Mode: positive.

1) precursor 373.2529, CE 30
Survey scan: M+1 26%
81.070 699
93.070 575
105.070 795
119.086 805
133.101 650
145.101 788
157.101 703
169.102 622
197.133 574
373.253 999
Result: The ion is best explained as C27H33O+. Elutes at 0.9 min.
Fragment ions: 81.070: C6H9+; 93.070: C7H9+; 105.070: C8H9+; 119.086: C9H11+; 133.101: C10H13+; 145.101: C11H13+; 157.101: C12H13+; 169.102: C13H13+; 197.133: C15H17+; 373.253: C27H33O+ (precursor)

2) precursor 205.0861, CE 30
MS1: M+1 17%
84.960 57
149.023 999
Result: Composition C12H13O3+; not identified further. May be an in-source fragment. Estimated probability 1.00. Elutes at 0.9 min.
Fragment ions: 149.023: C8H5O3+ (C4H8 lost)

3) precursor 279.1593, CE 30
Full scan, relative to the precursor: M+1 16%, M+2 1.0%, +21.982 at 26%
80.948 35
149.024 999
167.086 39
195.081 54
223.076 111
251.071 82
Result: Likely formula C16H22O4 ([M+H]+, ion C16H23O4+). Likely class: Benzene and substituted derivatives. Estimated probability 0.95. Elutes at 0.9 min.
Structure candidates for C16H22O4 [M+H]+, most likely first: Dibutyl phthalate, CCCCOC(=O)c1ccccc1C(=O)OCCCC: 49%; Diisobutyl phthalate, CC(C)COC(=O)c1ccccc1C(=O)OCC(C)C: 4%; none of these: 47%
Fragment ions: 149.024: C8H5O3+; 195.081: C14H11O+ (C2H12O3 lost)

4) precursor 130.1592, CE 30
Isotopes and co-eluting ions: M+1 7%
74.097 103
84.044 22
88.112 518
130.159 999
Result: Composition C8H20N+; not identified further. Likely class: Organonitrogen compounds. Estimated probability 1.00. Elutes at 0.9 min.
Fragment ions: 74.097: C4H12N+ (C4H8 lost); 88.112: C5H14N+ (C3H6 lost); 130.159: C8H20N+ (precursor)

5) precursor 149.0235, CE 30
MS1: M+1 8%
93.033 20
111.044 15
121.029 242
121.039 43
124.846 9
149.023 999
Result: Composition C8H5O3+; not identified further. Estimated probability 1.00. Elutes at 0.9 min.
Fragment ions: 93.033: C6H5O+ (C2O2 lost); 121.029: C7H5O2+ (CO lost); 149.023: C8H5O3+ (precursor)

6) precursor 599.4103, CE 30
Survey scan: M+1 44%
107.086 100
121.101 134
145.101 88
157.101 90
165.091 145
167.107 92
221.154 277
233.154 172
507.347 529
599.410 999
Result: Composition C40H55O4+; not identified further. Likely class: Prenol lipids. Estimated probability 0.99. Elutes at 0.9 min.
Fragment ions: 107.086: C8H11+; 121.101: C9H13+; 145.101: C11H13+; 157.101: C12H13+; 165.091: C10H13O2+; 167.107: C10H15O2+; 221.154: C14H21O2+; 233.154: C15H21O2+; 507.347: C33H47O4+ (C7H8 lost); 599.410: C40H55O4+ (precursor)

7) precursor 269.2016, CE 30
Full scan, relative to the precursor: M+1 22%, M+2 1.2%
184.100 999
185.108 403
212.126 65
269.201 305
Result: Best structure, with high confidence: 6PPD, CC(C)CC(C)Nc1ccc(Nc2ccccc2)cc1 (C18H24N2, [M+H]+). Likely class: Organonitrogen compounds. Estimated probability 0.97. Elutes at 0.9 min.
Structure candidates for C18H24N2 [M+H]+, most likely first: 6PPD, CC(C)CC(C)Nc1ccc(Nc2ccccc2)cc1: 97%; none of these: 3%
Fragment ions: 184.100: C12H12N2+•; 185.108: C12H13N2+ (C6H12 lost); 269.201: C18H25N2+ (precursor)

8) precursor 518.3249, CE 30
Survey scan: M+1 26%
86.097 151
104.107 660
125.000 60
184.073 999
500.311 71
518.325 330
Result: LPC 18:3, C26H48NO7P, [M+H]+; lysophosphatidylcholine by its class-specific fragments. Double-bond position and branching are not determined. Elutes at 0.9 min.
Fragment ions: 86.097: C5H12N+; 104.107: C5H14NO+; 125.000: C2H6O4P+; 184.073: C5H15NO4P+; 518.325: C26H49NO7P+ (precursor)

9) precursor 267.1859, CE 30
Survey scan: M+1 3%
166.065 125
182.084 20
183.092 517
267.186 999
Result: Composition C18H23N2+; not identified further. Estimated probability 1.00. Elutes at 0.9 min.
Structure candidates for C18H22N2 [M+H]+, most likely first: CC(C)CC(C)N=C1C=CC(=Nc2ccccc2)C=C1: 30%; CCC(C)C(C)N=C1C=CC(=Nc2ccccc2)C=C1: 4%; none of these: 66%
Fragment ions: 166.065: C12H8N+; 183.092: C12H11N2+ (C6H12 lost); 267.186: C18H23N2+ (precursor)

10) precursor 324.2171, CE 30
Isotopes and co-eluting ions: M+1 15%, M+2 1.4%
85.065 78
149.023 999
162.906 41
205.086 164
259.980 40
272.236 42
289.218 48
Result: Composition C18H30NO4+; not identified further. Estimated probability 0.99. Elutes at 0.9 min.
Fragment ions: 85.065: C5H9O+; 149.023: C8H5O3+

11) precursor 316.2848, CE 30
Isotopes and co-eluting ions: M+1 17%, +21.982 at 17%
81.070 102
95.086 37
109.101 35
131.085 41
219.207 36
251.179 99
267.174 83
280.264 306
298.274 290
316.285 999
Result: Likely formula C18H37NO3 ([M+H]+, ion C18H38NO3+). Estimated probability 0.85. Elutes at 0.9 min.
Structure candidates for C18H37NO3 [M+H]+, most likely first: Prosopine, CC(O)CCCCCCCCCCC1CCC(O)C(CO)N1: 29%; none of these: 71%
Fragment ions: 81.070: C6H9+; 95.086: C7H11+; 109.101: C8H13+; 131.085: C10H11+; 280.264: C18H34NO+ (2 H2O lost); 298.274: C18H36NO2+ (H2O lost); 316.285: C18H38NO3+ (precursor)

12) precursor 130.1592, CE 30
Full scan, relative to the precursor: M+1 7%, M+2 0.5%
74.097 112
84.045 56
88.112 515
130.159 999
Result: Composition C8H20N+; not identified further. Estimated probability 1.00. Elutes at 0.9 min.
Fragment ions: 74.097: C4H12N+ (C4H8 lost); 88.112: C5H14N+ (C3H6 lost); 130.159: C8H20N+ (precursor)

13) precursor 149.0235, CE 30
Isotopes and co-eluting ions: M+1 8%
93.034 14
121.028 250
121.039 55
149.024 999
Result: Composition C8H5O3+; not identified further. Estimated probability 1.00. Elutes at 0.9 min.
Fragment ions: 93.034: C6H5O+ (C2O2 lost); 121.028: C7H5O2+ (CO lost); 149.024: C8H5O3+ (precursor)

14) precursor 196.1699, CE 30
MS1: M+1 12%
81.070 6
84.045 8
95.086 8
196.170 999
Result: Composition C12H22NO+; not identified further. Estimated probability 1.00. Elutes at 0.9 min.
Fragment ions: 81.070: C6H9+; 84.045: C4H6NO+; 95.086: C7H11+; 196.170: C12H22NO+ (precursor)

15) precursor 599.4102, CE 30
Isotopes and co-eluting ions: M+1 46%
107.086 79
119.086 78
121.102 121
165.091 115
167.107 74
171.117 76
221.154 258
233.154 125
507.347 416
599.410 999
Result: Composition C40H55O4+; not identified further. Likely class: Prenol lipids. Estimated probability 0.99. Elutes at 0.9 min.
Fragment ions: 107.086: C8H11+; 119.086: C9H11+; 121.102: C9H13+; 165.091: C10H13O2+; 167.107: C10H15O2+; 171.117: C13H15+; 221.154: C14H21O2+; 233.154: C15H21O2+; 507.347: C33H47O4+ (C7H8 lost); 599.410: C40H55O4+ (precursor)

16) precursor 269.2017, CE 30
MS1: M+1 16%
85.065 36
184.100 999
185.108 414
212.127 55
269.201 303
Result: Best structure, with high confidence: 6PPD, CC(C)CC(C)Nc1ccc(Nc2ccccc2)cc1 (C18H24N2, [M+H]+). Likely class: Organonitrogen compounds. Estimated probability 0.96. Elutes at 0.9 min.
Structure candidates for C18H24N2 [M+H]+, most likely first: 6PPD, CC(C)CC(C)Nc1ccc(Nc2ccccc2)cc1: 96%; none of these: 4%
Fragment ions: 184.100: C12H12N2+•; 185.108: C12H13N2+ (C6H12 lost); 269.201: C18H25N2+ (precursor)

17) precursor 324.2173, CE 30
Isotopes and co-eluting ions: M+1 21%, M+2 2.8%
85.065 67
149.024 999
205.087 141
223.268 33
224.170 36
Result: Composition C18H30NO4+; not identified further. Likely class: Benzene and substituted derivatives. Estimated probability 0.99. Elutes at 0.9 min.
Fragment ions: 85.065: C5H9O+; 149.024: C8H5O3+

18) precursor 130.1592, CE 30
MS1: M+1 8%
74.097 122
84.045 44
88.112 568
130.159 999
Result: Composition C8H20N+; not identified further. Likely class: Organonitrogen compounds. Estimated probability 1.00. Elutes at 1.0 min.
Fragment ions: 74.097: C4H12N+ (C4H8 lost); 88.112: C5H14N+ (C3H6 lost); 130.159: C8H20N+ (precursor)

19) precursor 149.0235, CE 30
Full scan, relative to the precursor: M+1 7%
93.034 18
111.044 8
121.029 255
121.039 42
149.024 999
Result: Composition C8H5O3+; not identified further. May be an in-source fragment. Estimated probability 1.00. Elutes at 1.0 min.
Fragment ions: 93.034: C6H5O+ (C2O2 lost); 121.029: C7H5O2+ (CO lost); 149.024: C8H5O3+ (precursor)

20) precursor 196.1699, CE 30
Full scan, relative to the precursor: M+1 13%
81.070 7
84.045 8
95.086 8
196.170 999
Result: Composition C12H22NO+; not identified further. Estimated probability 1.00. Elutes at 1.0 min.
Fragment ions: 81.070: C6H9+; 84.045: C4H6NO+; 95.086: C7H11+; 196.170: C12H22NO+ (precursor)

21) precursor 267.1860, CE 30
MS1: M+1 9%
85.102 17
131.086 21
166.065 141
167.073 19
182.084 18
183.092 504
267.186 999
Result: Composition C18H23N2+; not identified further. Estimated probability 1.00. Elutes at 1.0 min.
Structure candidates for C18H22N2 [M+H]+, most likely first: CC(C)CC(C)N=C1C=CC(=Nc2ccccc2)C=C1: 30%; CCC(C)C(C)N=C1C=CC(=Nc2ccccc2)C=C1: 4%; none of these: 66%
Fragment ions: 131.086: C10H11+; 166.065: C12H8N+; 183.092: C12H11N2+ (C6H12 lost); 267.186: C18H23N2+ (precursor)

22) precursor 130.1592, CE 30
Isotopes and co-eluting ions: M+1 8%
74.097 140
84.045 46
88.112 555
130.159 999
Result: Composition C8H20N+; not identified further. Likely class: Organonitrogen compounds. Estimated probability 1.00. Elutes at 1.0 min.
Fragment ions: 74.097: C4H12N+ (C4H8 lost); 88.112: C5H14N+ (C3H6 lost); 130.159: C8H20N+ (precursor)

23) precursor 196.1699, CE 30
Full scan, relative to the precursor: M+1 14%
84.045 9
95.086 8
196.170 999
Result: Composition C12H22NO+; not identified further. Estimated probability 0.99. Elutes at 1.0 min.
Fragment ions: 84.045: C4H6NO+; 95.086: C7H11+; 196.170: C12H22NO+ (precursor)

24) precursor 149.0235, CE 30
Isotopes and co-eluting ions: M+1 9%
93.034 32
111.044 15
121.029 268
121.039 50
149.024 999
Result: Composition C8H5O3+; not identified further. May be an in-source fragment. Estimated probability 1.00. Elutes at 1.0 min.
Fragment ions: 93.034: C6H5O+ (C2O2 lost); 121.029: C7H5O2+ (CO lost); 149.024: C8H5O3+ (precursor)

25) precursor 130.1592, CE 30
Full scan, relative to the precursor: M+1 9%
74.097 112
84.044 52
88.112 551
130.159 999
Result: Composition C8H20N+; not identified further. Likely class: Organonitrogen compounds. Estimated probability 1.00. Elutes at 1.0 min.
Fragment ions: 74.097: C4H12N+ (C4H8 lost); 88.112: C5H14N+ (C3H6 lost); 130.159: C8H20N+ (precursor)

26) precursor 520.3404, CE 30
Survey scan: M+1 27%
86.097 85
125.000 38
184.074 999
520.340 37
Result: Likely formula C26H50NO7P ([M+H]+, ion C26H51NO7P+). Estimated probability 0.92. Elutes at 1.0 min.
Fragment ions: 86.097: C5H12N+; 184.074: C5H15NO4P+; 520.340: C26H51NO7P+ (precursor)

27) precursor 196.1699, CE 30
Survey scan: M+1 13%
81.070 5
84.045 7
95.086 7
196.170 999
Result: Composition C12H22NO+; not identified further. Estimated probability 1.00. Elutes at 1.0 min.
Fragment ions: 81.070: C6H9+; 84.045: C4H6NO+; 95.086: C7H11+; 196.170: C12H22NO+ (precursor)

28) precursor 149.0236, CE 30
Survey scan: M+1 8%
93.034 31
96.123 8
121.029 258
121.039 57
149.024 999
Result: Composition C8H5O3+; not identified further. May be an in-source fragment. Estimated probability 1.00. Elutes at 1.1 min.
Fragment ions: 93.034: C6H5O+ (C2O2 lost); 121.029: C7H5O2+ (CO lost); 149.024: C8H5O3+ (precursor)

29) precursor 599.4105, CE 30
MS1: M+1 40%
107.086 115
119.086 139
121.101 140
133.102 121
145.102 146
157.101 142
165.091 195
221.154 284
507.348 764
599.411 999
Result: Composition C40H55O4+; not identified further. Likely class: Prenol lipids. Estimated probability 0.99. Elutes at 1.1 min.
Fragment ions: 107.086: C8H11+; 119.086: C9H11+; 121.101: C9H13+; 133.102: C10H13+; 145.102: C11H13+; 157.101: C12H13+; 165.091: C10H13O2+; 221.154: C14H21O2+; 507.348: C33H47O4+ (C7H8 lost); 599.411: C40H55O4+ (precursor)

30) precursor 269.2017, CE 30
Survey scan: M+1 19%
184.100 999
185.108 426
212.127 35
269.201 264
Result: Best structure, with high confidence: 6PPD, CC(C)CC(C)Nc1ccc(Nc2ccccc2)cc1 (C18H24N2, [M+H]+). Likely class: Organonitrogen compounds. Estimated probability 0.97. Elutes at 1.1 min.
Structure candidates for C18H24N2 [M+H]+, most likely first: 6PPD, CC(C)CC(C)Nc1ccc(Nc2ccccc2)cc1: 97%; none of these: 3%
Fragment ions: 184.100: C12H12N2+•; 185.108: C12H13N2+ (C6H12 lost); 269.201: C18H25N2+ (precursor)

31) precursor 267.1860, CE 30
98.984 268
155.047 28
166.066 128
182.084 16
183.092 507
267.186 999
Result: Likely formula C18H22N2 ([M+H]+, ion C18H23N2+). Estimated probability 0.91. Elutes at 1.1 min.
Structure candidates for C18H22N2 [M+H]+, most likely first: CC(C)CC(C)N=C1C=CC(=Nc2ccccc2)C=C1: 30%; N-(4-methylpentan-2-yl)-9H-carbazol-3-amine, CC(C)CC(C)Nc1ccc2[nH]c3ccccc3c2c1: 19%; CC(C)CC(C)N=C1C=CC(=N)C(c2ccccc2)=C1: 7%; CCC(C)C(C)N=C1C=CC(=Nc2ccccc2)C=C1: 4%; none of these: 40%
Fragment ions: 166.066: C12H8N+; 183.092: C12H11N2+ (C6H12 lost); 267.186: C18H23N2+ (precursor)

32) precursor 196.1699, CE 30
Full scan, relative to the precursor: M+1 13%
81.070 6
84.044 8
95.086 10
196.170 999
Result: Composition C12H22NO+; not identified further. Estimated probability 1.00. Elutes at 1.1 min.
Fragment ions: 81.070: C6H9+; 84.044: C4H6NO+; 95.086: C7H11+; 196.170: C12H22NO+ (precursor)

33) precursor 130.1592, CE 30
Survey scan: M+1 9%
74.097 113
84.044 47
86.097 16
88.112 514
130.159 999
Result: Composition C8H20N+; not identified further. Likely class: Organonitrogen compounds. Estimated probability 1.00. Elutes at 1.1 min.
Fragment ions: 74.097: C4H12N+ (C4H8 lost); 88.112: C5H14N+ (C3H6 lost); 130.159: C8H20N+ (precursor)

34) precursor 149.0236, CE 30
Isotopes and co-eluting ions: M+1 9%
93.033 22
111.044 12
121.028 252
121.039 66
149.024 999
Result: Composition C8H5O3+; not identified further. May be an in-source fragment. Estimated probability 1.00. Elutes at 1.1 min.
Fragment ions: 93.033: C6H5O+ (C2O2 lost); 121.028: C7H5O2+ (CO lost); 149.024: C8H5O3+ (precursor)

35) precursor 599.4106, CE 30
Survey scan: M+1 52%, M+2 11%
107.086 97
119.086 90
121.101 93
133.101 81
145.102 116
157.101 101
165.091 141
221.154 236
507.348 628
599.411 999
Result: Composition C40H55O4+; not identified further. Likely class: Prenol lipids. Estimated probability 0.99. Elutes at 1.1 min.
Fragment ions: 107.086: C8H11+; 119.086: C9H11+; 121.101: C9H13+; 133.101: C10H13+; 145.102: C11H13+; 157.101: C12H13+; 165.091: C10H13O2+; 221.154: C14H21O2+; 507.348: C33H47O4+ (C7H8 lost); 599.411: C40H55O4+ (precursor)

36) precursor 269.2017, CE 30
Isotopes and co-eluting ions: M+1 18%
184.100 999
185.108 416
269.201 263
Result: C18H24N2, seen as [M+H]+. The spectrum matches 6PPD, CC(C)CC(C)Nc1ccc(Nc2ccccc2)cc1 (MSI level 2). Elutes at 1.1 min.
Fragment ions: 184.100: C12H12N2+•; 185.108: C12H13N2+ (C6H12 lost); 269.201: C18H25N2+ (precursor)

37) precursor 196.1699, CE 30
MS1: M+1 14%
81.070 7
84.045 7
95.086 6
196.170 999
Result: Composition C12H22NO+; not identified further. Estimated probability 1.00. Elutes at 1.1 min.
Fragment ions: 81.070: C6H9+; 84.045: C4H6NO+; 95.086: C7H11+; 196.170: C12H22NO+ (precursor)

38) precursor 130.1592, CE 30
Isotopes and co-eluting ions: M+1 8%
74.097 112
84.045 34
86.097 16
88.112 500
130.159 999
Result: Composition C8H20N+; not identified further. Likely class: Organonitrogen compounds. Estimated probability 1.00. Elutes at 1.1 min.
Fragment ions: 74.097: C4H12N+ (C4H8 lost); 88.112: C5H14N+ (C3H6 lost); 130.159: C8H20N+ (precursor)

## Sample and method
Source: Arabidopsis thaliana
Instrument: Thermo Q Exactive HF hybrid Orbitrap
Material: plant tissue
Method: lipidomics, CSH C18, positive mode
Project: Arabidopsis Nit1 knockout metabolomics
Repository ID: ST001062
